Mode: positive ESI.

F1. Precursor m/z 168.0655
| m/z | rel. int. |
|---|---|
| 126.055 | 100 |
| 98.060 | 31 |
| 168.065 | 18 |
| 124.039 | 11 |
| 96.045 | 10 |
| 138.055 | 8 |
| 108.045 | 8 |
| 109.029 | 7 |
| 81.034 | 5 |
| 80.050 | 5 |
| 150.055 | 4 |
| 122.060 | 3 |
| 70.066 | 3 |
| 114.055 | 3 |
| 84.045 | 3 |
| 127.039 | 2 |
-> Ion formula C8H10NO3+; adduct and structure open. Elutes at 325 s.
Assigned peaks: m/z 168.065 C8H10NO3+ precursor; m/z 138.055 C7H8NO2+ (loss of CH2O); m/z 126.055 C6H8NO2+ (loss of C2H2O); m/z 124.039 C6H6NO2+ (loss of C2H4O); m/z 109.029 C6H5O2+ (loss of C2H5NO); m/z 108.045 C6H6NO+ (loss of C2H4O2); m/z 98.060 C5H8NO+ (loss of C3H2O2); m/z 96.045 C5H6NO+ (loss of C3H4O2); m/z 81.034 C5H5O+ (loss of C3H5NO2); m/z 80.050 C5H6N+ (loss of C3H4O3)

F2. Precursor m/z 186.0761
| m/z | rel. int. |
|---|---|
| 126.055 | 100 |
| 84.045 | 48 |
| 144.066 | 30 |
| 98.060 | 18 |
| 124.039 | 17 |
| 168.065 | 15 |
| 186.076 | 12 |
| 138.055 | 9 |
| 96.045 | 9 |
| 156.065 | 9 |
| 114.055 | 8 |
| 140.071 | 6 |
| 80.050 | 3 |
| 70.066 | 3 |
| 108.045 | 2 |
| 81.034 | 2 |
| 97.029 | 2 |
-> Ion formula C8H12NO4+; adduct and structure open. Elutes at 313 s.
Assigned peaks: m/z 186.076 C8H12NO4+ precursor; m/z 168.065 C8H10NO3+ (loss of H2O); m/z 156.065 C7H10NO3+ (loss of CH2O); m/z 144.066 C6H10NO3+ (loss of C2H2O); m/z 140.071 C7H10NO2+ (loss of CH2O2); m/z 138.055 C7H8NO2+ (loss of CH4O2); m/z 126.055 C6H8NO2+ (loss of C2H4O2); m/z 124.039 C6H6NO2+ (loss of C2H6O2); m/z 114.055 C5H8NO2+ (loss of C3H4O2); m/z 98.060 C5H8NO+ (loss of C3H4O3); m/z 96.045 C5H6NO+ (loss of C3H6O3); m/z 84.045 C4H6NO+

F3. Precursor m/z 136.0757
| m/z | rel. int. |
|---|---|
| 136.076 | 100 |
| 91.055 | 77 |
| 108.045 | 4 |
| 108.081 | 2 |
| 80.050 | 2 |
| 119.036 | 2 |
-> Ion formula C8H10NO+; adduct and structure open. Class: Benzene and substituted derivatives. Elutes at 320 s.
Assigned peaks: m/z 136.076 C8H10NO+ precursor; m/z 108.045 C6H6NO+ (loss of C2H4); m/z 91.055 C7H7+ (loss of CH3NO)

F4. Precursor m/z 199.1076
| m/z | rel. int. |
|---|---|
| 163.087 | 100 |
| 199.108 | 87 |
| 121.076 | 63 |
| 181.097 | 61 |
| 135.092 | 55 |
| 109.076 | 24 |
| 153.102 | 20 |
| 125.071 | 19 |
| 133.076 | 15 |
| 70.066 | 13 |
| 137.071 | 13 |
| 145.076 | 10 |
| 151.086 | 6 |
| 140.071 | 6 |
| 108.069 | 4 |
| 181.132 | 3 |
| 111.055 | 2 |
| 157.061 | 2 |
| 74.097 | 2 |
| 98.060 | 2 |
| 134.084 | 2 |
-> Ion C9H15N2O3+, likely [M+H]+ of C9H14N2O3; structure open. Class: Diazines. Elutes at 302 s.
Candidates for C9H14N2O3 [M+H]+, with the chance of each: 2-Methyl-3-(2',3',4'-trihydroxybutyl)pyrazine, Cc1nccnc1CC(O)C(O)CO, p=0.26; 4-(6-methylpyrazin-2-yl)butane-1,2,3-triol, Cc1cncc(CC(O)C(O)CO)n1, p=0.22; not listed, p=0.52
Assigned peaks: m/z 199.108 C9H15N2O3+ precursor; m/z 181.097 C9H13N2O2+ (loss of H2O); m/z 163.087 C9H11N2O+ (loss of 2 H2O); m/z 153.102 C8H13N2O+ (loss of CH2O2); m/z 151.086 C8H11N2O+ (loss of CH4O2); m/z 145.076 C9H9N2+ (loss of 3 H2O); m/z 140.071 C7H10NO2+ (loss of C2H5NO); m/z 137.071 C7H9N2O+ (loss of C2H6O2); m/z 135.092 C8H11N2+ (loss of CH2O2 + H2O); m/z 133.076 C8H9N2+ (loss of CH6O3); m/z 125.071 C6H9N2O+ (loss of C3H6O2); m/z 121.076 C7H9N2+ (loss of C2H6O3); m/z 109.076 C6H9N2+ (loss of C3H6O3); m/z 70.066 C4H8N+

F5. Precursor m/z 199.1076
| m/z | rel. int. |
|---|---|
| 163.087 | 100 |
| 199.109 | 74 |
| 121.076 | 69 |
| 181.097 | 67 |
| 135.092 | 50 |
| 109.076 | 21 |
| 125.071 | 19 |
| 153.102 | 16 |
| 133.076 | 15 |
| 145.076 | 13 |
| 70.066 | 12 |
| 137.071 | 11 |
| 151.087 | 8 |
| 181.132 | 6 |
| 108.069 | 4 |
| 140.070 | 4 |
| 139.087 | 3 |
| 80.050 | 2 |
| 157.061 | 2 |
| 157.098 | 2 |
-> Ion C9H15N2O3+, likely [M+H]+ of C9H14N2O3; structure open. Class: Diazines. Elutes at 327 s.
Candidates for C9H14N2O3 [M+H]+, with the chance of each: 2-Methyl-3-(2',3',4'-trihydroxybutyl)pyrazine, Cc1nccnc1CC(O)C(O)CO, p=0.26; 4-(6-methylpyrazin-2-yl)butane-1,2,3-triol, Cc1cncc(CC(O)C(O)CO)n1, p=0.22; not listed, p=0.52
Assigned peaks: m/z 199.109 C9H15N2O3+ precursor; m/z 181.097 C9H13N2O2+ (loss of H2O); m/z 163.087 C9H11N2O+ (loss of 2 H2O); m/z 153.102 C8H13N2O+ (loss of CH2O2); m/z 151.087 C8H11N2O+ (loss of CH4O2); m/z 145.076 C9H9N2+ (loss of 3 H2O); m/z 137.071 C7H9N2O+ (loss of C2H6O2); m/z 135.092 C8H11N2+ (loss of CH2O2 + H2O); m/z 133.076 C8H9N2+ (loss of CH6O3); m/z 125.071 C6H9N2O+ (loss of C3H6O2); m/z 121.076 C7H9N2+ (loss of C2H6O3); m/z 109.076 C6H9N2+ (loss of C3H6O3); m/z 70.066 C4H8N+

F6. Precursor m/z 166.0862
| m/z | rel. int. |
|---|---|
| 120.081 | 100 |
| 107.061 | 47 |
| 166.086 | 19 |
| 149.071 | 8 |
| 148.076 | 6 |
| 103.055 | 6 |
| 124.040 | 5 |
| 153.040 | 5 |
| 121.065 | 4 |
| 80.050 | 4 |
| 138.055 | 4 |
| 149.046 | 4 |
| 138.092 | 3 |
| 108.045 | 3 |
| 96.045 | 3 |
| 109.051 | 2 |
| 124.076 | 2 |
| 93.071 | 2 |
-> Ion C9H12NO2+, likely [M+H]+ of C9H11NO2; structure open. Elutes at 324 s.
Assigned peaks: m/z 166.086 C9H12NO2+ precursor; m/z 148.076 C9H10NO+ (loss of H2O); m/z 124.040 C6H6NO2+ (loss of C3H6); m/z 121.065 C8H9O+ (loss of CH3NO); m/z 120.081 C8H10N+ (loss of CH2O2); m/z 103.055 C8H7+ (loss of CH5NO2)

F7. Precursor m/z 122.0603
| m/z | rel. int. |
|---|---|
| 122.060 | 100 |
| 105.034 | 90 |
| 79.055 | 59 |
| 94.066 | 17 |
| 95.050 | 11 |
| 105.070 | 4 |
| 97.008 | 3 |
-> Ion C7H8NO+, likely [M+H]+ of C7H7NO; structure open. Class: Benzene and substituted derivatives. Elutes at 313 s.
Candidates for C7H7NO [M+H]+, with the chance of each: Benzamide, NC(=O)c1ccccc1, p=0.19; not listed, p=0.81
Assigned peaks: m/z 122.060 C7H8NO+ precursor; m/z 105.034 C7H5O+ (loss of NH3); m/z 95.050 C6H7O+ (loss of HCN); m/z 94.066 C6H8N+ (loss of CO); m/z 79.055 C6H7+ (loss of HNCO)

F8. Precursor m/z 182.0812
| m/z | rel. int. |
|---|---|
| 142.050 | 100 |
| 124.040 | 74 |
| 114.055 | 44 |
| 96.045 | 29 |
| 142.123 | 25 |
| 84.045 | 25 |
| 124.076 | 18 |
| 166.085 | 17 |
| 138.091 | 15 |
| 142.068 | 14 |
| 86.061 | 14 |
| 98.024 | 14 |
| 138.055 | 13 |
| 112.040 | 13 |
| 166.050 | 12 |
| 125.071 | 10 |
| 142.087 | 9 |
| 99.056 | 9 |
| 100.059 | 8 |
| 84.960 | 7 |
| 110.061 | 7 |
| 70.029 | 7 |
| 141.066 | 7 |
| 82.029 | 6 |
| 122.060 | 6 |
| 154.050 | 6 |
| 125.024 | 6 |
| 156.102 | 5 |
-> Ion formula C9H12NO3+; adduct and structure open. Elutes at 303 s.
Assigned peaks: m/z 166.050 C8H8NO3+ (loss of CH4); m/z 154.050 C7H8NO3+ (loss of C2H4); m/z 142.050 C6H8NO3+ (loss of C3H4); m/z 138.091 C8H12NO+ (loss of CO2); m/z 138.055 C7H8NO2+ (loss of C2H4O); m/z 125.024 C6H5O3+ (loss of C3H7N); m/z 124.076 C7H10NO+ (loss of C2H2O2); m/z 124.040 C6H6NO2+ (loss of C3H6O); m/z 122.060 C7H8NO+ (loss of C2H4O2); m/z 114.055 C5H8NO2+ (loss of C4H4O); m/z 112.040 C5H6NO2+ (loss of C4H6O); m/z 110.061 C6H8NO+ (loss of C3H4O2); m/z 98.024 C4H4NO2+ (loss of C5H8O); m/z 96.045 C5H6NO+ (loss of C4H6O2); m/z 86.061 C4H8NO+ (loss of C5H4O2); m/z 84.045 C4H6NO+ (loss of C5H6O2); m/z 82.029 C4H4NO+; m/z 70.029 C3H4NO+

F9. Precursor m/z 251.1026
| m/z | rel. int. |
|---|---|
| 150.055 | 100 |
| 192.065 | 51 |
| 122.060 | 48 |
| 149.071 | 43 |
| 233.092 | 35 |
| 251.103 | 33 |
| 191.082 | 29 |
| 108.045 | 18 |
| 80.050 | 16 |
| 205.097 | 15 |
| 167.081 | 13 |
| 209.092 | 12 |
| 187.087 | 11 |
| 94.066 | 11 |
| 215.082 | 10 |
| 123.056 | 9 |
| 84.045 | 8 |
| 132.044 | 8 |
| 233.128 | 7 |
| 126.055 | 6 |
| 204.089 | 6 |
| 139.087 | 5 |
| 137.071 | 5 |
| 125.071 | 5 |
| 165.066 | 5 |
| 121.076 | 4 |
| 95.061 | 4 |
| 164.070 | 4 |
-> Ion C12H15N2O4+, likely [M+H]+ of C12H14N2O4; structure open. Elutes at 304 s.
Assigned peaks: m/z 251.103 C12H15N2O4+ precursor; m/z 233.092 C12H13N2O3+ (loss of H2O); m/z 215.082 C12H11N2O2+ (loss of 2 H2O); m/z 209.092 C10H13N2O3+ (loss of C2H2O); m/z 205.097 C11H13N2O2+ (loss of CH2O2); m/z 192.065 C10H10NO3+ (loss of C2H5NO); m/z 191.082 C10H11N2O2+ (loss of C2H4O2); m/z 187.087 C11H11N2O+ (loss of CH2O2 + H2O); m/z 167.081 C8H11N2O2+ (loss of C4H4O2); m/z 165.066 C8H9N2O2+ (loss of C4H6O2); m/z 150.055 C8H8NO2+; m/z 149.071 C8H9N2O+; m/z 139.087 C7H11N2O+; m/z 137.071 C7H9N2O+; m/z 132.044 C8H6NO+; m/z 126.055 C6H8NO2+; m/z 125.071 C6H9N2O+; m/z 123.056 C6H7N2O+; m/z 122.060 C7H8NO+; m/z 121.076 C7H9N2+; m/z 108.045 C6H6NO+; m/z 95.061 C5H7N2+; m/z 94.066 C6H8N+; m/z 84.045 C4H6NO+; m/z 80.050 C5H6N+

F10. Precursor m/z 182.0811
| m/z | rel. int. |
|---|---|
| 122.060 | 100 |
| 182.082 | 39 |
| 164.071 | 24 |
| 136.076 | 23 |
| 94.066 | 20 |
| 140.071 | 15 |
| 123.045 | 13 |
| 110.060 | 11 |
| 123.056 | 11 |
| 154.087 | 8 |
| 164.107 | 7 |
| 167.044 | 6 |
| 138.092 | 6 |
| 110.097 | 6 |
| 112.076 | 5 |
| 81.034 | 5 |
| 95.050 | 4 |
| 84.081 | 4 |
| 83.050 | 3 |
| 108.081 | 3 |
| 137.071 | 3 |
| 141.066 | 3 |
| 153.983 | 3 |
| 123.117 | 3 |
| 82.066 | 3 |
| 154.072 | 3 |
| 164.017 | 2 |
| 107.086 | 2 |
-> Ion formula C9H12NO3+; adduct and structure open. Elutes at 301 s.
Assigned peaks: m/z 182.082 C9H12NO3+ precursor; m/z 164.071 C9H10NO2+ (loss of H2O); m/z 154.087 C8H12NO2+ (loss of CO); m/z 140.071 C7H10NO2+ (loss of C2H2O); m/z 138.092 C8H12NO+ (loss of CO2); m/z 136.076 C8H10NO+ (loss of CH2O2); m/z 123.045 C7H7O2+ (loss of C2H5NO); m/z 122.060 C7H8NO+ (loss of C2H4O2); m/z 112.076 C6H10NO+ (loss of C3H2O2); m/z 110.097 C7H12N+ (loss of C2O3); m/z 110.060 C6H8NO+ (loss of C3H4O2); m/z 95.050 C6H7O+ (loss of C3H5NO2); m/z 94.066 C6H8N+ (loss of C3H4O3); m/z 81.034 C5H5O+

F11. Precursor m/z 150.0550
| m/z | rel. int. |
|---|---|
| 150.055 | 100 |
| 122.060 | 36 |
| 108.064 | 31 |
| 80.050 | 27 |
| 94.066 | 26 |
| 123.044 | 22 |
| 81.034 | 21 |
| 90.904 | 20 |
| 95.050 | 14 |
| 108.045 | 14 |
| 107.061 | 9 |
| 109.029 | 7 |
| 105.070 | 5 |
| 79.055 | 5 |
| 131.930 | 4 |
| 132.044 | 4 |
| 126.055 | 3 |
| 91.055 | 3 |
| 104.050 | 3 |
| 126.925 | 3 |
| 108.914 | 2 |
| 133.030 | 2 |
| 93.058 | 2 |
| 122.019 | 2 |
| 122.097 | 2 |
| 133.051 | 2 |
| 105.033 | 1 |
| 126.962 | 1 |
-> Ion C8H8NO2+, likely [M+H]+ of C8H7NO2; structure open. Elutes at 311 s.
Assigned peaks: m/z 150.055 C8H8NO2+ precursor; m/z 132.044 C8H6NO+ (loss of H2O); m/z 123.044 C7H7O2+ (loss of HCN); m/z 122.060 C7H8NO+ (loss of CO); m/z 109.029 C6H5O2+ (loss of C2H3N); m/z 108.045 C6H6NO+ (loss of C2H2O); m/z 104.050 C7H6N+ (loss of CH2O2); m/z 95.050 C6H7O+ (loss of C2HNO); m/z 94.066 C6H8N+ (loss of C2O2); m/z 91.055 C7H7+ (loss of CHNO2); m/z 81.034 C5H5O+ (loss of C3H3NO); m/z 80.050 C5H6N+ (loss of C3H2O2); m/z 79.055 C6H7+ (loss of C2HNO2)

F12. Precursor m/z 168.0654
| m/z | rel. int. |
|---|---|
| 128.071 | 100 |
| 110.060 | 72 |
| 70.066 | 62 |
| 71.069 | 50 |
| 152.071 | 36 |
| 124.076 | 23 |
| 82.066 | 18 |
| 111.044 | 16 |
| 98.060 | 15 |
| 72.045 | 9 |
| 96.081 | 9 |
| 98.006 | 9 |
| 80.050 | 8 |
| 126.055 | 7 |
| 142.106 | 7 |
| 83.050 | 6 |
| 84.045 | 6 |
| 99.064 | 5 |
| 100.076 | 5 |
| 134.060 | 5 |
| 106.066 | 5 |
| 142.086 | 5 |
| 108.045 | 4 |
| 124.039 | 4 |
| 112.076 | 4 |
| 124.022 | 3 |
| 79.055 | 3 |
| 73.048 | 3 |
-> Ion formula C8H10NO3+; adduct and structure open. Elutes at 301 s.
Assigned peaks: m/z 126.055 C6H8NO2+ (loss of C2H2O); m/z 124.076 C7H10NO+ (loss of CO2); m/z 124.039 C6H6NO2+ (loss of C2H4O); m/z 112.076 C6H10NO+ (loss of C2O2); m/z 111.044 C6H7O2+ (loss of C2H3NO); m/z 110.060 C6H8NO+ (loss of C2H2O2); m/z 108.045 C6H6NO+ (loss of C2H4O2); m/z 106.066 C7H8N+ (loss of CH2O3); m/z 98.060 C5H8NO+ (loss of C3H2O2); m/z 96.081 C6H10N+ (loss of C2O3); m/z 84.045 C4H6NO+ (loss of C4H4O2); m/z 83.050 C5H7O+ (loss of C3H3NO2); m/z 82.066 C5H8N+ (loss of C3H2O3); m/z 80.050 C5H6N+ (loss of C3H4O3); m/z 72.045 C3H6NO+ (loss of C5H4O2); m/z 70.066 C4H8N+ (loss of C4H2O3)

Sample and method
MS platform: Q Exactive
Medium: YMS
Run type: medium control
Extract: methanol
Project: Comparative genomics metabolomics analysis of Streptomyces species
